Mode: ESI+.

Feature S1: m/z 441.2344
169.132 100 C9H17N2O+
227.102 77 C10H15N2O4+
197.127 56 C10H17N2O2+
155.080 35 C7H11N2O2+
127.085 35 C6H11N2O+
326.170 25 C15H24N3O5+
116.069 19 C5H10NO2+
171.076 18 C7H11N2O3+
143.080 15 C6H11N2O2+
244.129 14
425.213 12 C20H31N3O7+•
255.144 11 C11H19N4O3+
170.136 10
201.122 10 C9H17N2O3+
228.105 9
183.148 9 C10H19N2O+
229.116 8 C10H17N2O4+
198.130 7
147.076 6 C5H11N2O3+
312.165 6
181.096 6 C9H13N2O2+
175.117 6 C6H15N4O2+
Likely formula C20H32N4O7 ([M+H]+, ion C20H33N4O7+). Eluted at 213 s.
Possible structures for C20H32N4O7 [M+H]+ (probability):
- 0.12 CC(C)C(NC(=O)C1CCCN1)C(=O)NC(CCC(=O)O)C(=O)N1CCCC1C(=O)O (in silico)
- 0.88 none of these

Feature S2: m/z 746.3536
746.353 100 precursor
244.165 87 C11H22N3O3+
682.355 60
217.132 43 C13H17N2O+
683.359 23
488.285 22
226.154 15 C11H20N3O2+
259.074 11
245.168 9
475.200 8
356.127 7
245.127 7 C14H17N2O2+
218.136 6
147.111 6 C6H15N2O2+
684.362 6
489.290 5
261.089 5
292.128 5
391.233 5
328.132 4
129.101 4 C6H13N2O+
411.202 4
Likely formula C35H51N7O9S ([M+H]+, ion C35H52N7O9S+). Class: Polypeptides. Eluted at 246 s.
Possible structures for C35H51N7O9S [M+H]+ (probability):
- 0.20 CS(=O)CCC(NC(=O)C1CCC(=O)N1)C(=O)N1CCCC1C(=O)NC(Cc1ccccc1)C(=O)N1CCCC1C(=O)NC(CCCCN)C(=O)O (in silico)
- 0.80 none of these

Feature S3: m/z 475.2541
233.128 100 C13H17N2O2+
197.127 55 C10H17N2O2+
136.074 48 C8H10NO+
261.122 47 C14H17N2O3+
169.133 37 C9H17N2O+
279.133 31 C14H19N2O4+
116.069 20 C5H10NO2+
129.100 14 C6H13N2O+
376.186 14
234.132 14
244.165 11
110.071 11 C5H8N3+
360.192 8
475.253 8 precursor
262.125 8
183.148 7 C10H19N2O+
198.129 6
120.079 6
171.076 6 C7H11N2O3+
155.082 5
217.133 5 C13H17N2O+
280.136 5
Likely formula C24H34N4O6 ([M+H]+, ion C24H35N4O6+). Class: Polypeptides. Eluted at 247 s.
Possible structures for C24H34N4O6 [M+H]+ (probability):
- 0.23 CC(C)C(N)C(=O)N1CCCC1C(=O)NC(Cc1ccc(O)cc1)C(=O)N1CCCC1C(=O)O (in silico)
- 0.77 none of these

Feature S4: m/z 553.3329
229.153 100 C11H21N2O3+
212.102 38 C9H14N3O3+
553.333 17 precursor
325.186 17 C15H25N4O4+
440.248 15
211.143 14 C11H19N2O2+
309.144 13
183.148 12 C10H19N2O+
230.157 12
383.228 11
343.196 9 C15H27N4O5+
184.107 8 C8H14N3O2+
326.173 7
195.075 7 C9H11N2O3+
286.175 6
308.160 6
267.133 6
167.080 5 C8H11N2O2+
155.080 5 C7H11N2O2+
213.104 4
441.253 4
239.138 4 C12H19N2O3+
Likely formula C26H44N6O7 ([M+H]+, ion C26H45N6O7+). Eluted at 261 s.

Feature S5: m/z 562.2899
229.154 100 C11H21N2O3+
185.091 24 C8H13N2O3+
203.102 14 C8H15N2O4+
230.157 13
175.107 11 C7H15N2O3+
104.051 8 C4H10NS+
360.194 6
130.085 5 C6H12NO2+
183.148 5 C10H19N2O+
Likely formula C24H43N5O8S ([M+H]+, ion C24H44N5O8S+). Eluted at 264 s.

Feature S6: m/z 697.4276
473.275 100
229.154 30 C11H21N2O3+
474.281 26
376.223 18
245.125 17
197.164 12 C11H21N2O+
225.158 12 C12H21N2O2+
212.101 8 C9H14N3O3+
279.170 8
217.133 8 C13H17N2O+
377.225 7
183.148 7 C10H19N2O+
534.219 6
120.078 6
245.077 6 C10H9N6O2+
195.111 5 C10H15N2O2+
246.127 5
230.113 5
342.181 5
226.161 5
167.117 4 C9H15N2O+
360.191 4
Likely formula C37H56N6O7 ([M+H]+, ion C37H57N6O7+). Class: Polypeptides. Eluted at 374 s.

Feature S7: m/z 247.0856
247.086 100 precursor
219.091 51 C15H11N2+ (loss of CO)
229.075 13 C16H9N2+ (loss of H2O)
220.077 11
218.082 9 C15H10N2+•
192.079 8 C14H10N+ (loss of C2HNO)
204.078 4
230.083 3
165.068 3 C13H9+ (loss of C3H2N2O)
205.088 2
245.067 2
Level 3: related to the [M+H]+ ion of Paprotrain, N#CC(=Cc1cccnc1)c1c[nH]c2ccccc12, with +O -HN (+0.9840 Da). That gives C16H10N2O ([M+H]+). Treat the relationship as a lead only. Eluted at 431 s.

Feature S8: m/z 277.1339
160.074 100 C10H10NO+
132.079 44 C9H10N+
142.064 18 C10H8N+
260.107 12
117.056 11 C8H7N+•
156.079 11 C11H10N+
249.137 8 C17H17N2+ (loss of CO)
161.076 8
133.082 7
184.074 7 C12H10NO+ (loss of C6H7N)
115.053 6 C9H7+
130.066 5
219.093 5
248.091 5
247.086 4 C16H11N2O+ (loss of C2H6)
129.070 4 C10H9+
143.073 4
The ion is C18H17N2O+. Class: Indoles and derivatives. Eluted at 436 s.

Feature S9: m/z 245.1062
245.106 100 precursor
218.095 85 C16H12N+ (loss of HCN)
217.088 46 C16H11N+•
243.089 19
219.098 13
124.086 5
120.081 4
Likely formula C17H12N2 ([M+H]+, ion C17H13N2+). Eluted at 479 s.

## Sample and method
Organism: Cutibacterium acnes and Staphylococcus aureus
Mass spectrometer: maXis
Method: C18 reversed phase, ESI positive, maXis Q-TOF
Setting: anaerobic culture
Medium: BHI liquid medium
Treatment: coculture
Material: culture supernatant XAD16 extract
Strain: KPA171202 and JE2
Data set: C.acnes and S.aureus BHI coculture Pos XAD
